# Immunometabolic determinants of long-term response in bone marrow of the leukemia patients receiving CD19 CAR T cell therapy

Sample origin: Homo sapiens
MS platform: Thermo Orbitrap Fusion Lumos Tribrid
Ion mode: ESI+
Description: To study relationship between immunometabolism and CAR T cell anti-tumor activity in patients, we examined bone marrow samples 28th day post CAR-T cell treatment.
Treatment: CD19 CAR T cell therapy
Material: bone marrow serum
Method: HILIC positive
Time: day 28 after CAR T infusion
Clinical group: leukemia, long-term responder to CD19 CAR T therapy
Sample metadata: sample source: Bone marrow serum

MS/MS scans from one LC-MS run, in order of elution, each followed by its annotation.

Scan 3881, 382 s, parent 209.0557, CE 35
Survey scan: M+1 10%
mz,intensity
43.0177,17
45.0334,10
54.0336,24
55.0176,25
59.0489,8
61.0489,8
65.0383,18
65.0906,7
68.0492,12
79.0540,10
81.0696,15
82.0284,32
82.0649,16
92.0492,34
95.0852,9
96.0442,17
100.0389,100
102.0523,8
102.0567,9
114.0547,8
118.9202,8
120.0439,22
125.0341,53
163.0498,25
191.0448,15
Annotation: Ion formula C9H9N2O4+; adduct and structure open. (p = 0.97).
Peak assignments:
43.0177 C2H3O+
45.0334 C2H5O+
54.0336 C3H4N+
55.0176 C3H3O+
65.0383 C5H5+
68.0492 C4H6N+
79.0540 C6H7+
81.0696 C6H9+
82.0284 C4H4NO+
92.0492 C6H6N+
96.0442 C5H6NO+
100.0389 C4H6NO2+
120.0439 C7H6NO+ loss of C2H3NO3
125.0341 C5H5N2O2+ loss of C4H4O2
163.0498 C8H7N2O2+ loss of CH2O2
191.0448 C9H7N2O3+ loss of H2O

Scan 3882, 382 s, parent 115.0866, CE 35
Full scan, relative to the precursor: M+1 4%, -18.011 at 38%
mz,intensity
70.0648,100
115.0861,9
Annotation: Ion formula C5H11N2O+; adduct and structure open. (p = 1.00).
Structure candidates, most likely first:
3-aminopiperidin-2-one, NC1CCCNC1=O as [M+H]+ 15%
Ornithine, NCCCC(N)C(=O)O as [M+H-H2O]+ 15%
prolinamide, NC(=O)C1CCCN1 as [M+H]+ 4%
something else 66%
Peak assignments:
70.0648 C4H8N+ loss of CH3NO
115.0861 C5H11N2O+ precursor

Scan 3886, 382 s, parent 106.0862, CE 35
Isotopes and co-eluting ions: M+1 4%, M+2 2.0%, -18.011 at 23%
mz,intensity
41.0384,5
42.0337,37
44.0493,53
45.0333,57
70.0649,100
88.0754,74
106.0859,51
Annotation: [M+H]+ of Diethanolamine (C4H11NO2); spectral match. OCCNCCO.
Peak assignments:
41.0384 C3H5+ loss of CH7NO2
42.0337 C2H4N+ loss of C2H8O2
44.0493 C2H6N+ loss of C2H6O2
45.0333 C2H5O+ loss of C2H7NO
70.0649 C4H8N+ loss of 2 H2O
88.0754 C4H10NO+ loss of H2O
106.0859 C4H12NO2+ precursor

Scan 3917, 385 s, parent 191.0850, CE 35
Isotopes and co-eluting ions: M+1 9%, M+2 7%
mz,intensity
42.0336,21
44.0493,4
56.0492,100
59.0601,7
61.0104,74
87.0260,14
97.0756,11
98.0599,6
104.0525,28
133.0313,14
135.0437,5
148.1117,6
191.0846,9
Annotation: Ion C7H15N2O2S+, likely [M+H]+ of C7H14N2O2S; structure open. (p = 0.99).
Structure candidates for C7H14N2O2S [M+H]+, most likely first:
2-(1-aminoethylideneamino)-4-methylsulfanylbutanoic acid, CSCCC(N=C(C)N)C(=O)O 38%
something else 62%
Peak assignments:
42.0336 C2H4N+
44.0493 C2H6N+
56.0492 C3H6N+
59.0601 C2H7N2+
61.0104 C2H5S+
87.0260 C4H7S+
97.0756 C5H9N2+ loss of C2H6O2S
98.0599 C5H8NO+ loss of C2H7NOS
104.0525 C4H10NS+ loss of C3H5NO2
133.0313 C5H9O2S+ loss of C2H6N2
191.0846 C7H15N2O2S+ precursor

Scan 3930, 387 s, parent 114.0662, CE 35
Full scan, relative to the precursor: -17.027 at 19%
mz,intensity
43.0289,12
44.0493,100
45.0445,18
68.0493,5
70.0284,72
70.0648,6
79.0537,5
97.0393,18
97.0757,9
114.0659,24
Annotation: Ion formula C4H8N3O+; adduct and structure open. (p = 1.00).
Peak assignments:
44.0493 C2H6N+ loss of C2H2N2O
70.0284 C3H4NO+ loss of CH4N2
97.0393 C4H5N2O+ loss of NH3
114.0659 C4H8N3O+ precursor

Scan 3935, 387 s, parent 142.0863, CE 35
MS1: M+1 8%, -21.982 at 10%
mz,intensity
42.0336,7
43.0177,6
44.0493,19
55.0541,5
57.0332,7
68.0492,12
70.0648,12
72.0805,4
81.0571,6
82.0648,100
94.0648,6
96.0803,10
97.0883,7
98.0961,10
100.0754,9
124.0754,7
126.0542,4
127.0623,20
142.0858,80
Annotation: Ion formula C7H12NO2+; adduct and structure open. (p = 0.99).
Peak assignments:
42.0336 C2H4N+
43.0177 C2H3O+ loss of C5H9NO
44.0493 C2H6N+ loss of C5H6O2
55.0541 C4H7+ loss of C3H5NO2
57.0332 C3H5O+ loss of C4H7NO
68.0492 C4H6N+ loss of C3H6O2
70.0648 C4H8N+ loss of C3H4O2
72.0805 C4H10N+ loss of C3H2O2
82.0648 C5H8N+ loss of C2H4O2
94.0648 C6H8N+ loss of CH4O2
96.0803 C6H10N+ loss of CH2O2
98.0961 C6H12N+ loss of CO2
100.0754 C5H10NO+ loss of C2H2O
124.0754 C7H10NO+ loss of H2O
126.0542 C6H8NO2+ loss of CH4
142.0858 C7H12NO2+ precursor

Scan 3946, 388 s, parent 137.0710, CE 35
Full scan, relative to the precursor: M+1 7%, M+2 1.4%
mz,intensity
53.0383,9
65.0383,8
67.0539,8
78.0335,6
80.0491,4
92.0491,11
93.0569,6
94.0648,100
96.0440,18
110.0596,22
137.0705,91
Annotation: 1-Methylnicotinamide, C7H9N2O, [M]+, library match (level 2). SMILES c1cc[n+](C)cc1C(N)=O.
Peak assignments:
53.0383 C4H5+ loss of C3H4N2O
65.0383 C5H5+ loss of C2H4N2O
67.0539 C5H7+ loss of C2H2N2O
78.0335 C5H4N+ loss of C2H5NO
80.0491 C5H6N+ loss of C2H3NO
92.0491 C6H6N+ loss of CH3NO
94.0648 C6H8N+ loss of HNCO
96.0440 C5H6NO+ loss of C2H3N
110.0596 C6H8NO+ loss of HCN
137.0705 C7H9N2O+ precursor

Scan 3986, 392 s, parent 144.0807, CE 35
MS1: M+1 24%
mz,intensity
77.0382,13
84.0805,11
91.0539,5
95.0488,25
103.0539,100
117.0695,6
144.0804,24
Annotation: Ion formula C10H10N+; adduct and structure open. Possibly formed in the source. (p = 1.00).
Peak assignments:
77.0382 C6H5+ loss of C4H5N
91.0539 C7H7+ loss of C3H3N
103.0539 C8H7+ loss of C2H3N
117.0695 C9H9+ loss of HCN
144.0804 C10H10N+ precursor

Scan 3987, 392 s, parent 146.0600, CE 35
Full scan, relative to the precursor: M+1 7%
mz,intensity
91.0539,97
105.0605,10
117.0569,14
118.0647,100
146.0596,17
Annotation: Ion formula C9H8NO+; adduct and structure open. Possibly formed in the source. (p = 1.00).
Peak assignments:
91.0539 C7H7+ loss of C2HNO
117.0569 C8H7N+•
118.0647 C8H8N+ loss of CO
146.0596 C9H8NO+ precursor

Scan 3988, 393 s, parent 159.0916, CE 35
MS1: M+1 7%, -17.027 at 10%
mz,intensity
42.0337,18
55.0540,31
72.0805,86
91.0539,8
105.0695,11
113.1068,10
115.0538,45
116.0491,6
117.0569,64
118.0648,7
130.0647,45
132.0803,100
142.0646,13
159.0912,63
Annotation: Ion C10H11N2+, likely [M+H]+ of C10H10N2; structure open. (p = 0.99).
Structure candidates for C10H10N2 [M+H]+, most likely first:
4-phenyl-1H-pyrrol-3-amine, Nc1c[nH]cc1-c1ccccc1 21%
3-(aziridin-2-yl)-1H-indole, c1ccc2c(C3CN3)c[nH]c2c1 5%
something else 74%
Peak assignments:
42.0337 C2H4N+
55.0540 C4H7+
91.0539 C7H7+ loss of C3H4N2
105.0695 C8H9+ loss of C2H2N2
115.0538 C9H7+ loss of CH4N2
116.0491 C8H6N+ loss of C2H5N
117.0569 C8H7N+•
118.0648 C8H8N+ loss of C2H3N
130.0647 C9H8N+ loss of CH3N
132.0803 C9H10N+ loss of HCN
142.0646 C10H8N+ loss of NH3
159.0912 C10H11N2+ precursor

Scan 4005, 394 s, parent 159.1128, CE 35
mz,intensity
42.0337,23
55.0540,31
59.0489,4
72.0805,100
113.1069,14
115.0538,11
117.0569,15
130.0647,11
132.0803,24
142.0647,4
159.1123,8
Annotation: Ion C7H15N2O2+, likely [M+H]+ of C7H14N2O2; structure open. Class: Carboxylic acids and derivatives. (p = 1.00).
Structure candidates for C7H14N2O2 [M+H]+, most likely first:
CC(N)=NC(C(=O)O)C(C)C (in silico) 20%
something else 80%
Peak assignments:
42.0337 C2H4N+
55.0540 C4H7+
59.0489 C3H7O+
72.0805 C4H10N+ loss of C3H5NO2
113.1069 C6H13N2+ loss of CH2O2
159.1123 C7H15N2O2+ precursor

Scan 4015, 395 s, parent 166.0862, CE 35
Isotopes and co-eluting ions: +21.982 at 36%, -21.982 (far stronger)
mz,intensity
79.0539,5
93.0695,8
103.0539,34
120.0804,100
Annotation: [M+H]+, C9H11NO2, NC(Cc1ccccc1)C(=O)O, Phenylalanine [level 2].
Peak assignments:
79.0539 C6H7+ from *c1ccccc1
93.0695 C7H9+ from *Cc1ccccc1
103.0539 C8H7+ loss of CH5NO2
120.0804 C8H10N+ phenylalanine immonium

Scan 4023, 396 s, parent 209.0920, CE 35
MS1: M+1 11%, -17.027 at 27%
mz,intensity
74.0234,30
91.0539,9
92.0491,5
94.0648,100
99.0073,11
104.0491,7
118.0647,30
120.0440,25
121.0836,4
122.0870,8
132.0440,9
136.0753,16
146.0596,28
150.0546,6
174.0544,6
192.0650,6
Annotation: C10H12N2O3, seen as [M+H]+. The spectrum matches Kynurenine, Nc1ccccc1C(=O)CC(N)C(=O)O (MSI level 2).
Peak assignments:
74.0234 C2H4NO2+
91.0539 C7H7+
92.0491 C6H6N+ from *c1ccccc1N
94.0648 C6H8N+ from *c1ccccc1N
99.0073 C4H3O3+
104.0491 C7H6N+
118.0647 C8H8N+ loss of C2H5NO3
120.0440 C7H6NO+ from *C(=O)c1ccccc1N
132.0440 C8H6NO+ loss of C2H7NO2
136.0753 C8H10NO+ from *CC(=O)c1ccccc1N
146.0596 C9H8NO+ loss of CH5NO2
150.0546 C8H8NO2+ loss of C2H5NO
174.0544 C10H8NO2+ loss of H2O + NH3
192.0650 C10H10NO3+ loss of NH3

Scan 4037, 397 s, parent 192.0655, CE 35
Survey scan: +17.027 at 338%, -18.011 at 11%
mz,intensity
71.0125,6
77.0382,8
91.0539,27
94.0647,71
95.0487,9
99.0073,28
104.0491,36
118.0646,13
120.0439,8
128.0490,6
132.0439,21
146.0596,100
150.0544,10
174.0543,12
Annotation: Ion formula C10H10NO3+; adduct and structure open. (p = 1.00).
Peak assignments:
71.0125 C3H3O2+
77.0382 C6H5+
91.0539 C7H7+
94.0647 C6H8N+ loss of C4H2O3
95.0487 C6H7O+ loss of C4H3NO2
99.0073 C4H3O3+ loss of C6H7N
104.0491 C7H6N+ loss of C3H4O3
118.0646 C8H8N+ loss of C2H2O3
120.0439 C7H6NO+ loss of C3H4O2
128.0490 C9H6N+ loss of CH2O2 + H2O
132.0439 C8H6NO+ loss of C2H4O2
146.0596 C9H8NO+ loss of CH2O2
150.0544 C8H8NO2+ loss of C2H2O
174.0543 C10H8NO2+ loss of H2O

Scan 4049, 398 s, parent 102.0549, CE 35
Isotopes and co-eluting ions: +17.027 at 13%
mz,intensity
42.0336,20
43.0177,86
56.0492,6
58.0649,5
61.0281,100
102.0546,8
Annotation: Ion formula C4H8NO2+; adduct and structure open. (p = 1.00).
Peak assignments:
42.0336 C2H4N+ loss of C2H4O2
43.0177 C2H3O+ loss of C2H5NO
56.0492 C3H6N+ loss of CH2O2
58.0649 C3H8N+ loss of CO2
61.0281 C2H5O2+ loss of C2H3N
102.0546 C4H8NO2+ precursor

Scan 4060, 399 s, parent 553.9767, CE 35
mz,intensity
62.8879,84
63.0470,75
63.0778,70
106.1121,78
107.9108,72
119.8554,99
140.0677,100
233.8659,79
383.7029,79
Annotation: Not annotated.

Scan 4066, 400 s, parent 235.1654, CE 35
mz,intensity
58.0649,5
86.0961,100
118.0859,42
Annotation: Ion formula C10H23N2O4+; adduct and structure open. (p = 0.99).
Structure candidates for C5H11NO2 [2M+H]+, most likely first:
VALINE, CC(C)C(N)C(=O)O 7%
Norvaline, CCCC(N)C(=O)O 4%
something else 89%
Peak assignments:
58.0649 C3H8N+
86.0961 C5H12N+
118.0859 C5H12NO2+

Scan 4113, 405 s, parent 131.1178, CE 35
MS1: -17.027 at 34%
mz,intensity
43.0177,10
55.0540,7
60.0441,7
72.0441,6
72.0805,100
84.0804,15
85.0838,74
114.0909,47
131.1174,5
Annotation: C6H14N2O, seen as [M+H]+; assigned to N-acetylputrescine, CC(=O)NCCCCN. (p = 0.93).
Structure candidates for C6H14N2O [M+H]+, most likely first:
N-acetylputrescine, CC(=O)NCCCCN 93%
something else 7%
Peak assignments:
43.0177 C2H3O+ loss of C4H12N2
55.0540 C4H7+ loss of C2H8N2O
60.0441 C2H6NO+ loss of C4H9N
72.0441 C3H6NO+ loss of C3H9N
72.0805 C4H10N+ from *CCCCN
84.0804 C5H10N+ loss of CH5NO
114.0909 C6H12NO+ loss of NH3
131.1174 C6H15N2O+ precursor

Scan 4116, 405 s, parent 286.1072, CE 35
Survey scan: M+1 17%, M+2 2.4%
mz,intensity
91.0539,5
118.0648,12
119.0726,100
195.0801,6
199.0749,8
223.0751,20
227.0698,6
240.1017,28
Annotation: Ion C16H16NO4+, likely [M+H]+ of C16H15NO4; structure open. (p = 0.82).
Structure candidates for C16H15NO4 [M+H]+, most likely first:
NC(Cc1ccc(Oc2ccc(C=O)cc2)cc1)C(=O)O (in silico) 18%
something else 82%
Peak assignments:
91.0539 C7H7+
118.0648 C8H8N+
119.0726 C8H9N+•
195.0801 C14H11O+ loss of C2H5NO3
199.0749 C13H11O2+ loss of C3H5NO2
223.0751 C15H11O2+ loss of CH5NO2
227.0698 C14H11O3+ loss of C2H5NO
240.1017 C15H14NO2+ loss of CH2O2

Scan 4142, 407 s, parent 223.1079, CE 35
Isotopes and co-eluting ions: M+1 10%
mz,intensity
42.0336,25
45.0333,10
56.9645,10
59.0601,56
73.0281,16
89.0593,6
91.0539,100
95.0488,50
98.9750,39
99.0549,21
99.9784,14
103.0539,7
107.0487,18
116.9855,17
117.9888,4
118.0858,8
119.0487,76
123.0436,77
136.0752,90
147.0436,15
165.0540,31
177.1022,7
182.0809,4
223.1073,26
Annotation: Ion C11H15N2O3+, likely [M+H]+ of C11H14N2O3; structure open. Class: Carboxylic acids and derivatives. (p = 1.00).
Structure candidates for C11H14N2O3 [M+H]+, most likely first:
CC(N)=NC(Cc1ccc(O)cc1)C(=O)O (in silico) 18%
something else 82%
Peak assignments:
42.0336 C2H4N+
45.0333 C2H5O+
59.0601 C2H7N2+
73.0281 C3H5O2+
91.0539 C7H7+
95.0488 C6H7O+
99.0549 C4H7N2O+
103.0539 C8H7+
107.0487 C7H7O+
118.0858 C5H12NO2+
119.0487 C8H7O+
123.0436 C7H7O2+
136.0752 C8H10NO+ loss of C3H5NO2
147.0436 C9H7O2+ loss of C2H8N2O
165.0540 C9H9O3+ loss of C2H6N2
177.1022 C10H13N2O+ loss of CH2O2
182.0809 C9H12NO3+ loss of C2H3N
223.1073 C11H15N2O3+ precursor

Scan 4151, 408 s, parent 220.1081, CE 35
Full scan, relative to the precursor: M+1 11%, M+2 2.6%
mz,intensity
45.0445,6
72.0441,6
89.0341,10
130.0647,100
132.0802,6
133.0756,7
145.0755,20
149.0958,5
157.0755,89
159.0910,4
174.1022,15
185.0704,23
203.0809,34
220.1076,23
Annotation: Ion C11H14N3O2+, likely [M+H]+ of C11H13N3O2; structure open. (p = 0.95).
Peak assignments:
72.0441 C3H6NO+
89.0341 C2H5N2O2+
130.0647 C9H8N+ loss of C2H6N2O2
132.0802 C9H10N+ loss of C2H4N2O2
133.0756 C8H9N2+ loss of C3H5NO2
145.0755 C9H9N2+ loss of C2H5NO2
149.0958 C10H13O+ loss of CHN3O
157.0755 C10H9N2+ loss of CH5NO2
159.0910 C10H11N2+ loss of CH3NO2
174.1022 C10H12N3+ loss of CH2O2
185.0704 C11H9N2O+ loss of H2O + NH3
203.0809 C11H11N2O2+ loss of NH3
220.1076 C11H14N3O2+ precursor

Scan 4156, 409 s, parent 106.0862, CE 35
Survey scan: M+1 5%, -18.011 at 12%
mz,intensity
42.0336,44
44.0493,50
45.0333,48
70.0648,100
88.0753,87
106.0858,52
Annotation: [M+H]+ of Diethanolamine (C4H11NO2); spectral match. OCCNCCO.
Peak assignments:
42.0336 C2H4N+ loss of C2H8O2
44.0493 C2H6N+ loss of C2H6O2
45.0333 C2H5O+ loss of C2H7NO
70.0648 C4H8N+ loss of 2 H2O
88.0753 C4H10NO+ loss of H2O
106.0858 C4H12NO2+ precursor
